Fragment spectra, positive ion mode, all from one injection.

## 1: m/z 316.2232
very strong [above 50% of base peak]: 86.0964 [C5H12N+]
strong [15-50%]: 157.1336 [C8H17N2O+] 185.1284 [C9H17N2O2+]
medium [4-15%]: 69.0700 [C5H9+] 132.1017 [C6H14NO2+] 203.1400 [C9H19N2O3+]
Call: Likely formula C15H29N3O4 ([M+H]+, ion C15H30N3O4+). Estimated probability 1.00. Eluted at 4.0 min.
Possible structures for C15H29N3O4 [M+H]+ (probability): Leu-Ala-Leu, CC(C)CC(N)C(=O)NC(C)C(=O)NC(CC(C)C)C(=O)O 0.13; none of these 0.87

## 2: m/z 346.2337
very strong [above 50% of base peak]: 86.0964 [C5H12N+]
strong [15-50%]: 74.0600 [C3H8NO+] 142.1226 [C8H16NO+] 187.1441 [C9H19N2O2+] 215.1389 [C10H19N2O3+] 233.1493 [C10H21N2O4+]
medium [4-15%]: 56.0498 [C3H6N+] 125.1074 [C7H13N2+] 132.1018 [C6H14NO2+] 152.1070 [C9H14NO+] 169.1333 [C9H17N2O+] 197.1284 [C10H17N2O2+] 328.2230 [C16H30N3O4+ (H2O lost)]
weak [below 4%]: 346.2330 [C16H32N3O5+ precursor]
Call: Composition C16H32N3O5+; not identified further. Likely class: Polypeptides. Estimated probability 1.00. Eluted at 4.1 min.

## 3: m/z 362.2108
very strong [above 50% of base peak]: 158.0998 [C8H16NS+] 203.1212 [C9H19N2OS+] 231.1161 [C10H19N2O2S+]
strong [15-50%]: 56.0498 [C3H6N+] 61.0108 [C2H5S+] 72.0808 [C4H10N+] 104.0529 [C4H10NS+]
medium [4-15%]: 57.0701 [C4H9+] 84.0808 [C5H10N+] 86.0965 [C5H12N+] 110.0966 [C7H12N+] 231.1691
weak [below 4%]: 55.0545 129.1024 132.1018
Call: Likely formula C16H31N3O4S ([M+H]+, ion C16H32N3O4S+). Estimated probability 1.00. Eluted at 4.1 min.

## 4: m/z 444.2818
very strong [above 50% of base peak]: 86.0964 [C5H12N+]
strong [15-50%]: 84.0444 [C4H6NO+] 101.0709 [C4H9N2O+] 157.1335 [C8H17N2O+] 242.1497 [C11H20N3O3+] 243.1336 [C11H19N2O4+] 260.1603 [C11H22N3O4+]
medium [4-15%]: 70.0652 [C4H8N+] 83.0603 [C4H7N2+] 132.1019 [C6H14NO2+] 136.0757 [C8H10NO+] 165.0544 [C9H9O3+] 182.0811 [C9H12NO3+] 185.1285 [C9H17N2O2+] 197.1285 [C10H17N2O2+] 313.1869 [C14H25N4O4+]
weak [below 4%]: 99.0440 123.0440 196.1445 225.1709
Call: Likely formula C20H37N5O6 ([M+H]+, ion C20H38N5O6+). Estimated probability 0.97. Eluted at 4.1 min.

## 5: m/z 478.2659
very strong [above 50% of base peak]: 72.0808 [C4H10N+] 214.1185 [C9H16N3O3+]
medium [4-15%]: 55.0545 [C4H7+] 70.0652 [C4H8N+] 86.0964 [C5H12N+] 87.0553 [C3H7N2O+] 120.0808 [C8H10N+] 127.0866 [C6H11N2O+] 141.1021 [C7H13N2O+] 166.0863 [C9H12NO2+] 169.0970 [C8H13N2O2+] 186.1237 [C8H16N3O2+] 197.0919 [C9H13N2O3+] 265.1542 [C14H21N2O3+] 268.1647 [C13H22N3O3+] 313.1865 [C14H25N4O4+]
weak [below 4%]: 84.0444 124.0758
Call: Likely formula C23H35N5O6 ([M+H]+, ion C23H36N5O6+). Likely class: Polypeptides. Estimated probability 0.97. Eluted at 4.1 min.
Possible structures for C23H35N5O6 [M+H]+ (probability): CC(C)C(NC(=O)C(N)CC(N)=O)C(=O)NC(C(=O)NC(Cc1ccccc1)C(=O)O)C(C)C (in silico) 0.17; none of these 0.83

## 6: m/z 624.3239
very strong [above 50% of base peak]: 86.0964 [C5H12N+] 136.0757 [C8H10NO+]
strong [15-50%]: 251.1024 [C12H15N2O4+] 330.1655 [C14H24N3O6+]
medium [4-15%]: 70.0652 [C4H8N+] 74.0600 [C3H8NO+] 91.0542 [C7H7+] 119.0492 [C8H7O+] 120.0807 [C8H10N+] 142.1227 [C8H16NO+] 146.0602 [C9H8NO+] 152.1067 [C9H14NO+] 187.1440 [C9H19N2O2+] 197.1283 [C10H17N2O2+] 215.1390 [C10H19N2O3+] 279.0973 [C13H15N2O5+] 295.1650 [C15H23N2O4+] 312.1550 [C14H22N3O5+] 350.1712 [C17H24N3O5+] 410.1908 465.2339 [C22H33N4O7+] 493.2296 [C23H33N4O8+]
Call: Likely formula C29H45N5O10 ([M+H]+, ion C29H46N5O10+). Estimated probability 0.92. Eluted at 4.1 min.

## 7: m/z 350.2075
very strong [above 50% of base peak]: 86.0964 [C5H12N+]
strong [15-50%]: 120.0808 [C8H10N+] 157.1336 [C8H17N2O+] 166.0863 [C9H12NO2+] 185.1285 [C9H17N2O2+]
medium [4-15%]: 237.1231 [C12H17N2O3+]
Call: Composition C18H28N3O4+; not identified further. Likely class: Polypeptides. Estimated probability 1.00. Eluted at 4.1 min.

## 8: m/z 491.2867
very strong [above 50% of base peak]: 70.0651 [C4H8N+]
strong [15-50%]: 136.0757 [C8H10NO+] 169.1334 [C9H17N2O+] 197.1284 [C10H17N2O2+] 295.1650 [C15H23N2O4+] 491.2861 [C25H39N4O6+ precursor]
medium [4-15%]: 72.0808 [C4H10N+] 360.1912 [C19H26N3O4+]
Call: Likely formula C25H38N4O6 ([M+H]+, ion C25H39N4O6+). Estimated probability 1.00. Eluted at 4.2 min.
Possible structures for C25H38N4O6 [M+H]+ (probability): CCC(C)C(NC(=O)C(Cc1ccc(O)cc1)NC(=O)C(NC(=O)C1CCCN1)C(C)C)C(=O)O 0.18; CC(C)CC(NC(=O)C(Cc1ccc(O)cc1)NC(=O)C(NC(=O)C1CCCN1)C(C)C)C(=O)O (in silico) 0.15; none of these 0.67

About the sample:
Organism: Homo sapiens
MS platform: Q Exactive
Sample: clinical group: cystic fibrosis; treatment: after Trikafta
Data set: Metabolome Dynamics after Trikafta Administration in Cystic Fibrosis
